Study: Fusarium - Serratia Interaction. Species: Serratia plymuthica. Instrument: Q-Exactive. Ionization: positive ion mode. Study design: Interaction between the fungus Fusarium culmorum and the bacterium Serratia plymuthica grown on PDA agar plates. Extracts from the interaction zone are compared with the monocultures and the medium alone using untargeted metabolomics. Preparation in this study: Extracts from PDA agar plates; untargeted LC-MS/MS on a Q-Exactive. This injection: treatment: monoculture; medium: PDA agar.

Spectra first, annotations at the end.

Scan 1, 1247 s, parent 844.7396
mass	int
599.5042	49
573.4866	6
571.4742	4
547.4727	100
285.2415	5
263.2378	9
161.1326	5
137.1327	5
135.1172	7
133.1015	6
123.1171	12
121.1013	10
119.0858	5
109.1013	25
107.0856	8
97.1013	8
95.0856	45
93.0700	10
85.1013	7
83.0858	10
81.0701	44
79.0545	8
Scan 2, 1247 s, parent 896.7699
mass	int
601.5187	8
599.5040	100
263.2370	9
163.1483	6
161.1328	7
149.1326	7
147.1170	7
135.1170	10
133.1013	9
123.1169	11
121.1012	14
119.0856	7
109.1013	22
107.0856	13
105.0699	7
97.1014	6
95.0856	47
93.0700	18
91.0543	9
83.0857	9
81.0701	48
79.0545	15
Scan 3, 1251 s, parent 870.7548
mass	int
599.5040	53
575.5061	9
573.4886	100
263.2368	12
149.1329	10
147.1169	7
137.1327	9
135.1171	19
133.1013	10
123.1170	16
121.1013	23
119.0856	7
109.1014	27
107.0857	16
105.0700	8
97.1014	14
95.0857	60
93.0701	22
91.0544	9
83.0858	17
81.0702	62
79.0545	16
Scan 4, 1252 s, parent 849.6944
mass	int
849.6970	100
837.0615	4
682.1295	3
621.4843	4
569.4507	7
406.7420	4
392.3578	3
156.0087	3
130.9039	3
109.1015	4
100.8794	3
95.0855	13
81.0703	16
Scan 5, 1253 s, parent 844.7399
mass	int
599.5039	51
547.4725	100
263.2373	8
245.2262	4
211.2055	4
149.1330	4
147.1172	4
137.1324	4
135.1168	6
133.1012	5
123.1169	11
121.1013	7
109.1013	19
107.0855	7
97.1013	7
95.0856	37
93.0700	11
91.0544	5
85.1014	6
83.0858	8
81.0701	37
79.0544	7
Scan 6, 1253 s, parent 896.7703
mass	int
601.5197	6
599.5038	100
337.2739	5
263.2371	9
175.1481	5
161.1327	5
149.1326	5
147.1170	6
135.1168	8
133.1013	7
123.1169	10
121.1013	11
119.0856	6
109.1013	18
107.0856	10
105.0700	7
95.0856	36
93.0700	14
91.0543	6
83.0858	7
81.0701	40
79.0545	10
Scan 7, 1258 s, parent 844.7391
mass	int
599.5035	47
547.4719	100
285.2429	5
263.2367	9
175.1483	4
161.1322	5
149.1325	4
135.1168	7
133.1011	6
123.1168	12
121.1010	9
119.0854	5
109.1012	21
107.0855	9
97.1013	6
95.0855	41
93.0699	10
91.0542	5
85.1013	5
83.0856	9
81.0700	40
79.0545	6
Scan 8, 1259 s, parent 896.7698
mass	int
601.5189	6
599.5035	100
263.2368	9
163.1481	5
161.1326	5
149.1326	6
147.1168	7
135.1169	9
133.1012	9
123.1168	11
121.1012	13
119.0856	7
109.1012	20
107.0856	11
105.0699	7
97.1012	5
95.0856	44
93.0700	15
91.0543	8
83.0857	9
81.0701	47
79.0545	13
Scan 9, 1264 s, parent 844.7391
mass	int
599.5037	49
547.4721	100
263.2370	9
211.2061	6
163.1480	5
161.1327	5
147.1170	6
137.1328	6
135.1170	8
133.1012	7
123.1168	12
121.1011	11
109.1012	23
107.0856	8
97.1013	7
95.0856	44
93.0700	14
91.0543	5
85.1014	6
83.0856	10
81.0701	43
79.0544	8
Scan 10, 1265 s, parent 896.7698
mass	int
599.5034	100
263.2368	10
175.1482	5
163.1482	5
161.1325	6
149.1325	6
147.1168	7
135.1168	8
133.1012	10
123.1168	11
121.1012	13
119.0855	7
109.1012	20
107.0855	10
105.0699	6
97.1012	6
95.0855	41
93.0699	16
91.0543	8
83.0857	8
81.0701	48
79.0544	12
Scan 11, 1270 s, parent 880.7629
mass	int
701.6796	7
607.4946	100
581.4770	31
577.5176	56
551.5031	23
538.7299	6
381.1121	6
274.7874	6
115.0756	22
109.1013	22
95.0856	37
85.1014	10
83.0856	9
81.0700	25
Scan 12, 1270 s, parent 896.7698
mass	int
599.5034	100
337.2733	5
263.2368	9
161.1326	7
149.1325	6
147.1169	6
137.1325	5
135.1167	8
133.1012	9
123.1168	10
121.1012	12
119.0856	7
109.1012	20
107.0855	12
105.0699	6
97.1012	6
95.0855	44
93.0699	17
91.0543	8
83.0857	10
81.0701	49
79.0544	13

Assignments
1 (844.7396): Level 3: TG 50:4 | C53H94O6 | [M+NH4]+.
Peak assignments: 79.0545 = C6H7+; 81.0701 = C6H9+; 83.0858 = C6H11+; 85.1013 = C6H13+; 93.0700 = C7H9+; 95.0856 = C7H11+; 97.1013 = C7H13+; 107.0856 = C8H11+; 109.1013 = C8H13+; 119.0858 = C9H11+; 121.1013 = C9H13+; 123.1171 = C9H15+; 133.1015 = C10H13+; 135.1172 = C10H15+; 137.1327 = C10H17+; 161.1326 = C12H17+; 263.2378 = C18H31O+; 285.2415 = C17H33O3+; 547.4727 = C35H63O4+; 571.4742 = C37H63O4+; 573.4866 = C37H65O4+; 599.5042 = C39H67O4+
2 (896.7699): triacylglycerol; TG 54:6; C57H98O6; [M+NH4]+.
Peak assignments: 79.0545 = C6H7+; 81.0701 = C6H9+; 83.0857 = C6H11+; 91.0543 = C7H7+; 93.0700 = C7H9+; 95.0856 = C7H11+; 97.1014 = C7H13+; 105.0699 = C8H9+; 107.0856 = C8H11+; 109.1013 = C8H13+; 119.0856 = C9H11+; 121.1012 = C9H13+; 123.1169 = C9H15+; 133.1013 = C10H13+; 135.1170 = C10H15+; 147.1170 = C11H15+; 149.1326 = C11H17+; 161.1328 = C12H17+; 163.1483 = C12H19+; 263.2370 = C18H31O+; 599.5040 = C39H67O4+; 601.5187 = C39H69O4+
3 (870.7548): Level 3: TG 52:5 | C55H96O6 | [M+NH4]+.
Peak assignments: 79.0545 = C6H7+; 81.0702 = C6H9+; 83.0858 = C6H11+; 91.0544 = C7H7+; 93.0701 = C7H9+; 95.0857 = C7H11+; 97.1014 = C7H13+; 105.0700 = C8H9+; 107.0857 = C8H11+; 109.1014 = C8H13+; 119.0856 = C9H11+; 121.1013 = C9H13+; 123.1170 = C9H15+; 133.1013 = C10H13+; 135.1171 = C10H15+; 137.1327 = C10H17+; 147.1169 = C11H15+; 149.1329 = C11H17+; 263.2368 = C18H31O+; 573.4886 = C37H65O4+; 575.5061 = C37H67O4+; 599.5040 = C39H67O4+
4 (849.6944): Best ion formula, uncertain: C53H94NaO6+.
Peak assignments: 81.0703 = C6H9+; 95.0855 = C7H11+; 109.1015 = C8H13+; 621.4843 = C39H66NaO4+; 849.6970 = precursor
5 (844.7399): Level 3: TG 50:4 | C53H94O6 | [M+NH4]+.
Peak assignments: 79.0544 = C6H7+; 81.0701 = C6H9+; 83.0858 = C6H11+; 85.1014 = C6H13+; 91.0544 = C7H7+; 93.0700 = C7H9+; 95.0856 = C7H11+; 97.1013 = C7H13+; 107.0855 = C8H11+; 109.1013 = C8H13+; 121.1013 = C9H13+; 123.1169 = C9H15+; 133.1012 = C10H13+; 135.1168 = C10H15+; 137.1324 = C10H17+; 211.2055 = C14H27O+; 245.2262 = C18H29+; 263.2373 = C18H31O+; 547.4725 = C35H63O4+; 599.5039 = C39H67O4+
6 (896.7703): triacylglycerol; TG 54:6; C57H98O6; [M+NH4]+.
Peak assignments: 79.0545 = C6H7+; 81.0701 = C6H9+; 83.0858 = C6H11+; 91.0543 = C7H7+; 93.0700 = C7H9+; 95.0856 = C7H11+; 105.0700 = C8H9+; 107.0856 = C8H11+; 109.1013 = C8H13+; 119.0856 = C9H11+; 121.1013 = C9H13+; 123.1169 = C9H15+; 133.1013 = C10H13+; 135.1168 = C10H15+; 147.1170 = C11H15+; 149.1326 = C11H17+; 161.1327 = C12H17+; 175.1481 = C13H19+; 263.2371 = C18H31O+; 337.2739 = C21H37O3+; 599.5038 = C39H67O4+; 601.5197 = C39H69O4+
7 (844.7391): Level 3: TG 50:4 | C53H94O6 | [M+NH4]+. Sum composition; the individual chains are not resolved.
Peak assignments: 79.0545 = C6H7+; 81.0700 = C6H9+; 83.0856 = C6H11+; 85.1013 = C6H13+; 91.0542 = C7H7+; 93.0699 = C7H9+; 95.0855 = C7H11+; 97.1013 = C7H13+; 107.0855 = C8H11+; 109.1012 = C8H13+; 119.0854 = C9H11+; 121.1010 = C9H13+; 123.1168 = C9H15+; 133.1011 = C10H13+; 135.1168 = C10H15+; 149.1325 = C11H17+; 161.1322 = C12H17+; 175.1483 = C13H19+; 263.2367 = C18H31O+; 285.2429 = C17H33O3+; 547.4719 = C35H63O4+; 599.5035 = C39H67O4+
8 (896.7698): Lipid: TG 54:6 (C57H98O6, [M+NH4]+).
Peak assignments: 79.0545 = C6H7+; 81.0701 = C6H9+; 83.0857 = C6H11+; 91.0543 = C7H7+; 93.0700 = C7H9+; 95.0856 = C7H11+; 97.1012 = C7H13+; 105.0699 = C8H9+; 107.0856 = C8H11+; 109.1012 = C8H13+; 119.0856 = C9H11+; 121.1012 = C9H13+; 123.1168 = C9H15+; 133.1012 = C10H13+; 135.1169 = C10H15+; 147.1168 = C11H15+; 149.1326 = C11H17+; 161.1326 = C12H17+; 163.1481 = C12H19+; 263.2368 = C18H31O+; 599.5035 = C39H67O4+; 601.5189 = C39H69O4+
9 (844.7391): Lipid: TG 50:4 (C53H94O6, [M+NH4]+). Only the total of carbons and double bonds is known.
Peak assignments: 79.0544 = C6H7+; 81.0701 = C6H9+; 83.0856 = C6H11+; 85.1014 = C6H13+; 91.0543 = C7H7+; 93.0700 = C7H9+; 95.0856 = C7H11+; 97.1013 = C7H13+; 107.0856 = C8H11+; 109.1012 = C8H13+; 121.1011 = C9H13+; 123.1168 = C9H15+; 133.1012 = C10H13+; 135.1170 = C10H15+; 137.1328 = C10H17+; 147.1170 = C11H15+; 161.1327 = C12H17+; 163.1480 = C12H19+; 211.2061 = C14H27O+; 263.2370 = C18H31O+; 547.4721 = C35H63O4+; 599.5037 = C39H67O4+
10 (896.7698): [M+NH4]+ of TG 54:6, C57H98O6 (rule-based lipid annotation).
Peak assignments: 79.0544 = C6H7+; 81.0701 = C6H9+; 83.0857 = C6H11+; 91.0543 = C7H7+; 93.0699 = C7H9+; 95.0855 = C7H11+; 97.1012 = C7H13+; 105.0699 = C8H9+; 107.0855 = C8H11+; 109.1012 = C8H13+; 119.0855 = C9H11+; 121.1012 = C9H13+; 123.1168 = C9H15+; 133.1012 = C10H13+; 135.1168 = C10H15+; 147.1168 = C11H15+; 149.1325 = C11H17+; 161.1325 = C12H17+; 163.1482 = C12H19+; 175.1482 = C13H19+; 263.2368 = C18H31O+; 599.5034 = C39H67O4+
11 (880.7629): C53H102NO8+; most likely C53H98O8 as [M+NH4]+. No structure assigned. Class: Glycerolipids. (p = 0.95).
Peak assignments: 81.0700 = C6H9+; 83.0856 = C6H11+; 85.1014 = C6H13+; 95.0856 = C7H11+; 109.1013 = C8H13+; 115.0756 = C6H11O2+; 551.5031 = C35H67O4+; 577.5176 = C37H69O4+; 581.4770 = C35H65O6+; 607.4946 = C37H67O6+; 701.6796 = C47H89O3+
12 (896.7698): Lipid: TG 54:6 (C57H98O6, [M+NH4]+).
Peak assignments: 79.0544 = C6H7+; 81.0701 = C6H9+; 83.0857 = C6H11+; 91.0543 = C7H7+; 93.0699 = C7H9+; 95.0855 = C7H11+; 97.1012 = C7H13+; 105.0699 = C8H9+; 107.0855 = C8H11+; 109.1012 = C8H13+; 119.0856 = C9H11+; 121.1012 = C9H13+; 123.1168 = C9H15+; 133.1012 = C10H13+; 135.1167 = C10H15+; 137.1325 = C10H17+; 147.1169 = C11H15+; 149.1325 = C11H17+; 161.1326 = C12H17+; 263.2368 = C18H31O+; 337.2733 = C21H37O3+; 599.5034 = C39H67O4+
